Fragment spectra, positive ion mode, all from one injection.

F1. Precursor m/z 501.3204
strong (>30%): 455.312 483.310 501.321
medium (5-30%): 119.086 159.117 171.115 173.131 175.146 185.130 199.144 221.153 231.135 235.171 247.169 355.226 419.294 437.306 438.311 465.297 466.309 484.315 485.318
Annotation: The ion is C30H45O6+. (p = 1.00). Eluted at 351 s.
Peak formulas, by exact mass: m/z 501.321 C30H45O6+ (precursor); m/z 483.310 C30H43O5+; m/z 465.297 C30H41O4+; m/z 455.312 C29H43O4+; m/z 419.294 C29H39O2+; m/z 355.226 C23H31O3+; m/z 247.169 C16H23O2+; m/z 221.153 C14H21O2+; m/z 173.131 C13H17+; m/z 159.117 C12H15+; m/z 119.086 C9H11+

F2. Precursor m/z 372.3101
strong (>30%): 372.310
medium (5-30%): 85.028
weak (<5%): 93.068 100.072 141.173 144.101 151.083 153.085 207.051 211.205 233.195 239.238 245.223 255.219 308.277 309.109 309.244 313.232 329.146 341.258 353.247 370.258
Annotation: The ion is C21H42NO4+. (p = 0.99). Eluted at 406 s.
Peak formulas, by exact mass: m/z 372.310 C21H42NO4+ (precursor); m/z 211.205 C14H27O+; m/z 144.101 C7H14NO2+; m/z 85.028 C4H5O2+

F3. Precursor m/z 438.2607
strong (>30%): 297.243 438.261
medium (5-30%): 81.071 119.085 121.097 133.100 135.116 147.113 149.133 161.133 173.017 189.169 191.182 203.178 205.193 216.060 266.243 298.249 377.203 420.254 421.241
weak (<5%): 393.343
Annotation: LPE 15:1, C20H40NO7P, [M+H]+; lysophosphatidylethanolamine by its class-specific fragments. Eluted at 382 s.
Peak formulas, by exact mass: m/z 438.261 C20H41NO7P+ (precursor); m/z 205.193 C15H25+; m/z 203.178 C15H23+; m/z 161.133 C12H17+; m/z 135.116 C10H15+; m/z 133.100 C10H13+; m/z 119.085 C9H11+; m/z 81.071 C6H9+

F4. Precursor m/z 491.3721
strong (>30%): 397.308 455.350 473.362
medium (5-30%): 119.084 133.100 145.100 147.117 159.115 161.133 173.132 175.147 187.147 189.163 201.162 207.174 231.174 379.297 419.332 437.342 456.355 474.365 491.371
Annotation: Likely formula C30H50O5 ([M+H]+, ion C30H51O5+). (p = 0.89). Eluted at 324 s.
Peak formulas, by exact mass: m/z 491.371 C30H51O5+ (precursor); m/z 473.362 C30H49O4+; m/z 455.350 C30H47O3+; m/z 437.342 C30H45O2+; m/z 397.308 C27H41O2+; m/z 379.297 C27H39O+; m/z 231.174 C16H23O+; m/z 207.174 C14H23O+; m/z 189.163 C14H21+; m/z 187.147 C14H19+; m/z 175.147 C13H19+; m/z 173.132 C13H17+; m/z 147.117 C11H15+; m/z 145.100 C11H13+; m/z 133.100 C10H13+; m/z 119.084 C9H11+

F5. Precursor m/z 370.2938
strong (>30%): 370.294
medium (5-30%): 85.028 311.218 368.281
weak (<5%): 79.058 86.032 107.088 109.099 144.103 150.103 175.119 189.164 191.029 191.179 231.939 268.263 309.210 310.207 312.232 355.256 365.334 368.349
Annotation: [M+H]+ of CAR 14:1, C21H39NO4 (rule-based lipid annotation). Eluted at 374 s.
Peak formulas, by exact mass: m/z 370.294 C21H40NO4+ (precursor); m/z 268.263 C17H34NO+; m/z 191.179 C14H23+; m/z 189.164 C14H21+; m/z 85.028 C4H5O2+

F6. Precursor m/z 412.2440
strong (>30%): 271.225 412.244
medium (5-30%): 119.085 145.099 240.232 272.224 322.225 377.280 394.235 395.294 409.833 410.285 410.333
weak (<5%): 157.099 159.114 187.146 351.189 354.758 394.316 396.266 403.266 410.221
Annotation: [M+H]+ of LPE 13:0, C18H38NO7P (rule-based lipid annotation). Eluted at 343 s.
Peak formulas, by exact mass: m/z 412.244 C18H39NO7P+ (precursor); m/z 394.235 C18H37NO6P+; m/z 271.225 C16H31O3+; m/z 240.232 C15H30NO+; m/z 119.085 C9H11+

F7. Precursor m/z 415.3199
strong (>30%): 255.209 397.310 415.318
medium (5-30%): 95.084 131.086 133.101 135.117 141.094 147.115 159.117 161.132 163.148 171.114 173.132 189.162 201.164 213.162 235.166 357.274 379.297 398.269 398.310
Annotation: The ion is C27H43O3+. (p = 1.00). Eluted at 331 s.
Peak formulas, by exact mass: m/z 415.318 C27H43O3+ (precursor); m/z 397.310 C27H41O2+; m/z 379.297 C27H39O+; m/z 255.209 C19H27+; m/z 213.162 C16H21+; m/z 201.164 C15H21+; m/z 173.132 C13H17+; m/z 161.132 C12H17+; m/z 159.117 C12H15+; m/z 135.117 C10H15+; m/z 133.101 C10H13+; m/z 95.084 C7H11+

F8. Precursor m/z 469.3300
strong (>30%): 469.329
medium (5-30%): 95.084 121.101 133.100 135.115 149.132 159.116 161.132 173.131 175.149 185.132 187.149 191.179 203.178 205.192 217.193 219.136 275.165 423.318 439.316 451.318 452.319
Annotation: The ion is C30H45O4+. (p = 0.99). Eluted at 354 s.
Peak formulas, by exact mass: m/z 469.329 C30H45O4+ (precursor); m/z 451.318 C30H43O3+; m/z 219.136 C14H19O2+; m/z 203.178 C15H23+; m/z 191.179 C14H23+; m/z 185.132 C14H17+; m/z 173.131 C13H17+; m/z 161.132 C12H17+; m/z 159.116 C12H15+; m/z 149.132 C11H17+; m/z 133.100 C10H13+; m/z 121.101 C9H13+; m/z 95.084 C7H11+
Ranked candidates: C=C(C(=O)O)C1CCC2(C(=O)O)CCC3(C)C(CCC4C5(C)CCC(O)C(C)(C)C5CCC43C)C12 as [M+H-H2O]+, p=0.14; CC1(C)CCC2(C(=O)O)CCC3(C)C(=CCC4C5(C)C=C(O)C(=O)C(C)(C)C5CCC43C)C2C1 as [M+H]+, p=0.06; C=C(C)C1CCC2(C(=O)O)CCC3(C)C(CCC4C5(C)C=C(O)C(=O)C(C)(C)C5CCC43C)C12 as [M+H]+, p=0.04; something else, p=0.76

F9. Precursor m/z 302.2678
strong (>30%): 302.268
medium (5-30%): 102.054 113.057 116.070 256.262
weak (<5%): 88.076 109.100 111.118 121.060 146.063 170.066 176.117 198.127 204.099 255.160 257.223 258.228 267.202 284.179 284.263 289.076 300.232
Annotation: The ion is C17H36NO3+. (p = 0.95). Eluted at 357 s.
Peak formulas, by exact mass: m/z 302.268 C17H36NO3+ (precursor); m/z 256.262 C16H34NO+; m/z 116.070 C5H10NO2+; m/z 109.100 C8H13+; m/z 102.054 C4H8NO2+; m/z 88.076 C4H10NO+

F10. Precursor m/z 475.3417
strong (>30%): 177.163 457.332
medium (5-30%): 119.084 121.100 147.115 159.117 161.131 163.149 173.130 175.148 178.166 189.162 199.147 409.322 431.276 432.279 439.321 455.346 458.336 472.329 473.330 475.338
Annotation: Likely formula C29H46O5 ([M+H]+, ion C29H47O5+). (p = 0.91). Eluted at 292 s.
Peak formulas, by exact mass: m/z 475.338 C29H47O5+ (precursor); m/z 457.332 C29H45O4+; m/z 431.276 C26H39O5+; m/z 199.147 C15H19+; m/z 189.162 C14H21+; m/z 177.163 C13H21+; m/z 175.148 C13H19+; m/z 161.131 C12H17+; m/z 121.100 C9H13+; m/z 119.084 C9H11+

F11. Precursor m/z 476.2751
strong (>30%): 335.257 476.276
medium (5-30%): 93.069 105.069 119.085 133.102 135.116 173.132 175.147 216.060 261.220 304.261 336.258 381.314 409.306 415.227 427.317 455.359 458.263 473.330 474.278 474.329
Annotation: The ion is C23H43NO7P+. (p = 0.92). Eluted at 386 s.
Peak formulas, by exact mass: m/z 476.276 C23H43NO7P+ (precursor); m/z 458.263 C23H41NO6P+; m/z 335.257 C21H35O3+; m/z 261.220 C18H29O+; m/z 175.147 C13H19+; m/z 173.132 C13H17+; m/z 135.116 C10H15+; m/z 119.085 C9H11+; m/z 105.069 C8H9+; m/z 93.069 C7H9+

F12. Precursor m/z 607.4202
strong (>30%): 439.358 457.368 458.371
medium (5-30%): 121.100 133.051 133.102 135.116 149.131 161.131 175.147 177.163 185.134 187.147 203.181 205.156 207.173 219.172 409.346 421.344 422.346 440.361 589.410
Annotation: Likely formula C35H58O8 ([M+H]+, ion C35H59O8+). (p = 0.92). Eluted at 341 s.
Peak formulas, by exact mass: m/z 589.410 C35H57O7+; m/z 457.368 C30H49O3+; m/z 439.358 C30H47O2+; m/z 409.346 C29H45O+; m/z 219.172 C15H23O+; m/z 207.173 C14H23O+; m/z 187.147 C14H19+; m/z 177.163 C13H21+; m/z 175.147 C13H19+; m/z 161.131 C12H17+; m/z 135.116 C10H15+; m/z 121.100 C9H13+

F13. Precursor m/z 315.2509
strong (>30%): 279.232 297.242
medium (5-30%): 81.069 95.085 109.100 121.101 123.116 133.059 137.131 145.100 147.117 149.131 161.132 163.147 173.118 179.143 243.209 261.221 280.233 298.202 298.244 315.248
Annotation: The ion is C18H35O4+. (p = 1.00). Eluted at 345 s.
Peak formulas, by exact mass: m/z 315.248 C18H35O4+ (precursor); m/z 297.242 C18H33O3+; m/z 279.232 C18H31O2+; m/z 261.221 C18H29O+; m/z 243.209 C18H27+; m/z 163.147 C12H19+; m/z 161.132 C12H17+; m/z 149.131 C11H17+; m/z 147.117 C11H15+; m/z 145.100 C11H13+; m/z 123.116 C9H15+; m/z 121.101 C9H13+; m/z 109.100 C8H13+; m/z 95.085 C7H11+; m/z 81.069 C6H9+

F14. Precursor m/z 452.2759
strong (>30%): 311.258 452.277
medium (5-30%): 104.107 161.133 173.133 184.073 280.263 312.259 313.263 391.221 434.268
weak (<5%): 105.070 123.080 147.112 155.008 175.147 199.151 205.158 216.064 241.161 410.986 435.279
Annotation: The ion is C21H43NO7P+. (p = 0.99). Eluted at 393 s.
Peak formulas, by exact mass: m/z 452.277 C21H43NO7P+ (precursor); m/z 311.258 C19H35O3+; m/z 280.263 C18H34NO+; m/z 205.158 C14H21O+; m/z 184.073 C5H15NO4P+; m/z 104.107 C5H14NO+

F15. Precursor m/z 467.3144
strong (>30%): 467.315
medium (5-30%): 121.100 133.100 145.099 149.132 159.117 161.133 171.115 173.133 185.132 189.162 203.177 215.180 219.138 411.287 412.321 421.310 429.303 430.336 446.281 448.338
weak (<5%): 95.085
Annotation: The ion is C30H43O4+. (p = 0.95). Eluted at 283 s.
Peak formulas, by exact mass: m/z 467.315 C30H43O4+ (precursor); m/z 421.310 C29H41O2+; m/z 411.287 C27H39O3+; m/z 219.138 C14H19O2+; m/z 215.180 C16H23+; m/z 185.132 C14H17+; m/z 173.133 C13H17+; m/z 159.117 C12H15+; m/z 149.132 C11H17+; m/z 133.100 C10H13+; m/z 121.100 C9H13+; m/z 95.085 C7H11+

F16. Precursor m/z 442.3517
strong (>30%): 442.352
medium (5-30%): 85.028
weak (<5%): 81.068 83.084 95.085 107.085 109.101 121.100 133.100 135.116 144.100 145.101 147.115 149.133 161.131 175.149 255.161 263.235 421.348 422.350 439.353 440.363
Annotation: The ion is C25H48NO5+. (p = 0.93). Eluted at 348 s.
Peak formulas, by exact mass: m/z 442.352 C25H48NO5+ (precursor); m/z 263.235 C18H31O+; m/z 161.131 C12H17+; m/z 149.133 C11H17+; m/z 147.115 C11H15+; m/z 145.101 C11H13+; m/z 135.116 C10H15+; m/z 133.100 C10H13+; m/z 121.100 C9H13+; m/z 109.101 C8H13+; m/z 107.085 C8H11+; m/z 95.085 C7H11+; m/z 85.028 C4H5O2+

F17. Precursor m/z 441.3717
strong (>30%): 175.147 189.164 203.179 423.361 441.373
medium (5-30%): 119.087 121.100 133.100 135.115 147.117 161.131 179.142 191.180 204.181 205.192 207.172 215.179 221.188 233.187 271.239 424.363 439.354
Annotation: The ion is C30H49O2+. (p = 1.00). Eluted at 354 s.
Peak formulas, by exact mass: m/z 441.373 C30H49O2+ (precursor); m/z 423.361 C30H47O+; m/z 221.188 C15H25O+; m/z 215.179 C16H23+; m/z 203.179 C15H23+; m/z 191.180 C14H23+; m/z 189.164 C14H21+; m/z 179.142 C12H19O+; m/z 175.147 C13H19+; m/z 161.131 C12H17+; m/z 147.117 C11H15+; m/z 133.100 C10H13+

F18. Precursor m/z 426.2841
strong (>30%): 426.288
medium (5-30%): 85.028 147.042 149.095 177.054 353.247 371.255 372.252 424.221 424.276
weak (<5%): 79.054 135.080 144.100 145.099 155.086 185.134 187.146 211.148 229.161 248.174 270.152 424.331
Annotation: Level 3: CAR 16:3;O2 | C23H39NO6 | [M+H]+. Eluted at 275 s.
Peak formulas, by exact mass: m/z 426.288 C23H40NO6+ (precursor); m/z 372.252 C23H34NO3+; m/z 211.148 C16H19+; m/z 177.054 C10H9O3+; m/z 155.086 C12H11+; m/z 149.095 C10H13O+; m/z 135.080 C9H11O+; m/z 85.028 C4H5O2+; m/z 79.054 C6H7+

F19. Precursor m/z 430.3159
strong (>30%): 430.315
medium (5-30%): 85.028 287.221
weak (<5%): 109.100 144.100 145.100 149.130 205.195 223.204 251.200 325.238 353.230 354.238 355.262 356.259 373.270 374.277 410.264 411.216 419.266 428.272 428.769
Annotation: Fragments are those of a acylcarnitine. Mass fits CAR 16:1;O2, C23H43NO6, as [M+H]+. Eluted at 315 s.
Peak formulas, by exact mass: m/z 430.315 C23H44NO6+ (precursor); m/z 353.230 C20H33O5+; m/z 325.238 C19H33O4+; m/z 287.221 C16H31O4+; m/z 251.200 C16H27O2+; m/z 223.204 C15H27O+; m/z 205.195 C15H25+; m/z 145.100 C11H13+; m/z 144.100 C7H14NO2+; m/z 85.028 C4H5O2+

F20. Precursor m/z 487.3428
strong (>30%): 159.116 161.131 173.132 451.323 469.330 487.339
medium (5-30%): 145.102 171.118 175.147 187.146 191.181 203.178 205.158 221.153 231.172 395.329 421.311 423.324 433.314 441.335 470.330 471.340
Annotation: The ion is C30H47O5+. (p = 0.90). Eluted at 354 s.
Peak formulas, by exact mass: m/z 487.339 C30H47O5+ (precursor); m/z 469.330 C30H45O4+; m/z 441.335 C29H45O3+; m/z 423.324 C29H43O2+; m/z 395.329 C28H43O+; m/z 221.153 C14H21O2+; m/z 205.158 C14H21O+; m/z 203.178 C15H23+; m/z 175.147 C13H19+; m/z 173.132 C13H17+; m/z 159.116 C12H15+

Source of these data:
Organism or sample type: Mus musculus
Instrument: maXis
Treatment: saline, Streptococcus
Material: feces
Study: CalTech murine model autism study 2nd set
